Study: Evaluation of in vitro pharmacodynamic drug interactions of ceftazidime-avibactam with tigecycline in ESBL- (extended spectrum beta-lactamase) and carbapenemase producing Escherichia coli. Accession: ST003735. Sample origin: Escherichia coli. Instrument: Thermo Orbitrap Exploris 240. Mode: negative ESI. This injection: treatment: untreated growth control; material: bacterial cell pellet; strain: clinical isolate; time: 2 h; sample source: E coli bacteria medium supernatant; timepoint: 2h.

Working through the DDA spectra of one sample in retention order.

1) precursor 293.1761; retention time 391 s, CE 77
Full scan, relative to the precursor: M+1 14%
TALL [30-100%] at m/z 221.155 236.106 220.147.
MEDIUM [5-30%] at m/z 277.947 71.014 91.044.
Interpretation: Precursor ion composition C17H25O4-; no structure assigned.
Annotated peaks: 236.106: C13H16O4-• | 221.155: C14H21O2- (C3H4O2 lost) | 220.147: C14H20O2-• | 71.014: C3H3O2-

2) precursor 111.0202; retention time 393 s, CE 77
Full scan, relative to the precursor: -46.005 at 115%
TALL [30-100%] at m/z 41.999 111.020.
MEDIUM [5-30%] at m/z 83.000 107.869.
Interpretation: The ion is C4H3N2O2-. (p = 0.99).
Annotated peaks: 111.020: C4H3N2O2- (precursor) | 41.999: CNO- (C3H3NO lost)

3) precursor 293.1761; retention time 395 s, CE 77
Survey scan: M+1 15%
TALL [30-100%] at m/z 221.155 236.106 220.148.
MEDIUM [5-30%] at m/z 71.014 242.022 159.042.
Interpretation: Formula only (level 4): ion C17H25O4-; adduct uncertain.
Annotated peaks: 236.106: C13H16O4-• | 221.155: C14H21O2- (C3H4O2 lost) | 220.148: C14H20O2-• | 71.014: C3H3O2-

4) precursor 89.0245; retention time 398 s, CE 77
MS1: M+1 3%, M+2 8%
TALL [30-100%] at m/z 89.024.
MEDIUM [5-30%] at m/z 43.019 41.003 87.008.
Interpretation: The ion is C3H5O3-. (p = 1.00).
Annotated peaks: 89.024: C3H5O3- (precursor) | 43.019: C2H3O- (CH2O2 lost) | 41.003: C2HO- (CH4O2 lost)

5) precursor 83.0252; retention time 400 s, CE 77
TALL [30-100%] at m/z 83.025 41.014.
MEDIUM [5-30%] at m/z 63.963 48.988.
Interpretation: Likely formula C3H4N2O ([M-H]-, ion C3H3N2O-). (p = 0.95).
Ranked candidates for C3H4N2O [M-H]-: N-cyanoacetamide, CC(=O)NC#N: 0.22 | 1,3-Dihydroimidazol-2-one, O=c1[nH]cc[nH]1: 0.06 | Cyanoacetamide, N#CCC(N)=O: 0.04 | not listed: 0.68
